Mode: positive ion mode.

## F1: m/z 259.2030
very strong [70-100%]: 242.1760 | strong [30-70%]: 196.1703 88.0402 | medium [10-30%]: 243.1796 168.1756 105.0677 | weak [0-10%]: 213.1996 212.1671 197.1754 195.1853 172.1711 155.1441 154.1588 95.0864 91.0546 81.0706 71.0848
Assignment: Likely formula C13H26N2O3 ([M+H]+, ion C13H27N2O3+). Estimated probability 0.97. RT 270 s.
Candidates for C13H26N2O3 [M+H]+, with the chance of each: CCCCCCCCCC(=O)NC(CN)C(=O)O (in silico): 21%; none of these: 79%
Annotated peaks: m/z 71.0848 C5H11+; m/z 81.0706 C6H9+; m/z 88.0402 C3H6NO2+; m/z 95.0864 C7H11+; m/z 154.1588 C10H20N+; m/z 155.1441 C10H19O+; m/z 168.1756 C11H22N+ (loss of C2H5NO3); m/z 172.1711 C10H22NO+ (loss of C3H5NO2); m/z 195.1853 C12H23N2+ (loss of CH2O2 + H2O); m/z 196.1703 C12H22NO+ (loss of CH5NO2); m/z 242.1760 C13H24NO3+ (loss of NH3)

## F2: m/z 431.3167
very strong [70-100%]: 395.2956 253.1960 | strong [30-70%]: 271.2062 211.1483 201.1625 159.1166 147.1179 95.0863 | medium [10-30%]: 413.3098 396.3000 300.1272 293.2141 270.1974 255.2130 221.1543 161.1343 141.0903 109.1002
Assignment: Ion formula C27H43O4+; adduct and structure open. Class: Steroids and steroid derivatives. Estimated probability 0.99. RT 277 s.
Annotated peaks: m/z 95.0863 C7H11+; m/z 109.1002 C8H13+; m/z 141.0903 C8H13O2+; m/z 147.1179 C11H15+; m/z 159.1166 C12H15+; m/z 201.1625 C15H21+; m/z 211.1483 C16H19+; m/z 221.1543 C14H21O2+; m/z 253.1960 C19H25+; m/z 255.2130 C19H27+; m/z 271.2062 C19H27O+; m/z 395.2956 C27H39O2+ (loss of 2 H2O)

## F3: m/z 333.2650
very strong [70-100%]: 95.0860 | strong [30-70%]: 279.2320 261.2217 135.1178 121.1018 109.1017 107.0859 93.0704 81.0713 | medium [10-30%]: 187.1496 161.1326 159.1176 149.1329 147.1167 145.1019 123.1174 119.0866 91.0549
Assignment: Likely formula C18H36O5 ([M+H]+, ion C18H37O5+). Class: Fatty Acyls. Estimated probability 0.96. RT 288 s.
Annotated peaks: m/z 81.0713 C6H9+; m/z 91.0549 C7H7+; m/z 93.0704 C7H9+; m/z 95.0860 C7H11+; m/z 107.0859 C8H11+; m/z 109.1017 C8H13+; m/z 119.0866 C9H11+; m/z 121.1018 C9H13+; m/z 123.1174 C9H15+; m/z 135.1178 C10H15+; m/z 145.1019 C11H13+; m/z 147.1167 C11H15+; m/z 149.1329 C11H17+; m/z 159.1176 C12H15+; m/z 161.1326 C12H17+; m/z 261.2217 C18H29O+ (loss of H8O4); m/z 279.2320 C18H31O2+ (loss of 3 H2O)

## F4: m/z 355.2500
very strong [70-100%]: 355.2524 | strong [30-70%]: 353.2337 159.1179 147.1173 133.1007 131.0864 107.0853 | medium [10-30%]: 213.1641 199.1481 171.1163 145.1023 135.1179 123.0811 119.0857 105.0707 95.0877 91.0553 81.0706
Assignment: Not annotated. RT 288 s.

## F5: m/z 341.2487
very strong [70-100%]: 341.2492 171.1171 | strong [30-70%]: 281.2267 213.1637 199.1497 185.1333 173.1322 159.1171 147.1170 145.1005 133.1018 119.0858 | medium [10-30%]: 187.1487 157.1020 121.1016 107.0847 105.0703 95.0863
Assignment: Likely formula C23H36O4 ([M+H-2H2O]+, ion C23H33O2+). Class: Steroids and steroid derivatives. Estimated probability 0.83. RT 299 s.
Candidates for C23H36O4 [M+H-2H2O]+, with the chance of each: CC(CC(=O)O)C1CCC2C3C=CC4CC(O)CCC4(C)C3CC(O)C12C: 8%; CC(CC(=O)O)C1C=CC2C3C(O)CC4CC(O)CCC4(C)C3CCC12C (in silico): 3%; none of these: 89%
Annotated peaks: m/z 95.0863 C7H11+; m/z 105.0703 C8H9+; m/z 107.0847 C8H11+; m/z 119.0858 C9H11+; m/z 121.1016 C9H13+; m/z 133.1018 C10H13+; m/z 145.1005 C11H13+; m/z 147.1170 C11H15+; m/z 157.1020 C12H13+; m/z 159.1171 C12H15+; m/z 171.1171 C13H15+; m/z 173.1322 C13H17+; m/z 185.1333 C14H17+; m/z 187.1487 C14H19+; m/z 199.1497 C15H19+; m/z 213.1637 C16H21+; m/z 281.2267 C21H29+ (loss of C2H4O2); m/z 341.2492 precursor

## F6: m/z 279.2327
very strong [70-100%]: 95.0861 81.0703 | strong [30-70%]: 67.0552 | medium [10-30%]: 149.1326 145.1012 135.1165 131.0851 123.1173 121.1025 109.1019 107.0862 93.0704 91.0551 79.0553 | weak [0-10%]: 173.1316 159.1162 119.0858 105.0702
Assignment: C18H30O2, seen as [M+H]+: FA 18:3. RT 309 s.
Annotated peaks: m/z 67.0552 C5H7+; m/z 79.0553 C6H7+; m/z 81.0703 C6H9+; m/z 91.0551 C7H7+; m/z 93.0704 C7H9+; m/z 95.0861 C7H11+; m/z 105.0702 C8H9+; m/z 107.0862 C8H11+; m/z 109.1019 C8H13+; m/z 119.0858 C9H11+; m/z 121.1025 C9H13+; m/z 123.1173 C9H15+; m/z 131.0851 C10H11+; m/z 135.1165 C10H15+; m/z 145.1012 C11H13+; m/z 149.1326 C11H17+

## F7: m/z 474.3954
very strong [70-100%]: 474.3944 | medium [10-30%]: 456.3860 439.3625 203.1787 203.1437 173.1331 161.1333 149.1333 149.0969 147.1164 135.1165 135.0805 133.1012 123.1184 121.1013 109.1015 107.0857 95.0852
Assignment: Ion formula C30H52NO3+; adduct and structure open. Estimated probability 0.99. RT 312 s.
Annotated peaks: m/z 95.0852 C7H11+; m/z 107.0857 C8H11+; m/z 109.1015 C8H13+; m/z 121.1013 C9H13+; m/z 123.1184 C9H15+; m/z 133.1012 C10H13+; m/z 135.0805 C9H11O+; m/z 135.1165 C10H15+; m/z 147.1164 C11H15+; m/z 149.0969 C10H13O+; m/z 149.1333 C11H17+; m/z 161.1333 C12H17+; m/z 173.1331 C13H17+; m/z 203.1437 C14H19O+; m/z 203.1787 C15H23+; m/z 456.3860 C30H50NO2+ (loss of H2O); m/z 474.3944 precursor

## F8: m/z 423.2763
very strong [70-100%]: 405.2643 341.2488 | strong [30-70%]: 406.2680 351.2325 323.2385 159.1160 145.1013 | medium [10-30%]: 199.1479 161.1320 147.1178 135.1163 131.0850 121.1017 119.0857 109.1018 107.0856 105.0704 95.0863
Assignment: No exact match. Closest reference: 12-Ketolithocholic acid, CC(CCC(=O)O)C1CCC2C3CCC4CC(O)CCC4(C)C3CC(=O)C12C ([M+H]+ 391.2843), shifted by +31.9898 (+O2). Ion C24H39O6+, neutral C24H38O6. The link is tentative. RT 314 s.
Annotated peaks: m/z 95.0863 C7H11+; m/z 105.0704 C8H9+; m/z 107.0856 C8H11+; m/z 109.1018 C8H13+; m/z 119.0857 C9H11+; m/z 121.1017 C9H13+; m/z 131.0850 C10H11+; m/z 135.1163 C10H15+; m/z 145.1013 C11H13+; m/z 147.1178 C11H15+; m/z 159.1160 C12H15+; m/z 161.1320 C12H17+; m/z 199.1479 C15H19+; m/z 341.2488 C23H33O2+ (loss of CH6O4); m/z 351.2325 C24H31O2+ (loss of H8O4); m/z 405.2643 C24H37O5+ (loss of H2O)

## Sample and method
Source: Mus musculus
Mass spectrometer: maXis
Preparation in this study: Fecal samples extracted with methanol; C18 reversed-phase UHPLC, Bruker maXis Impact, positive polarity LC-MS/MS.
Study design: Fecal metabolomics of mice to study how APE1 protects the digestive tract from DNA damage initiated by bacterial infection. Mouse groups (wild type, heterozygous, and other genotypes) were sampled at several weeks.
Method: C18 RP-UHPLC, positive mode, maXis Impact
Extract: methanol
Material: feces
Study: SEED Mouse Fecal
Keywords: mouse, fecal, SEED
Accession: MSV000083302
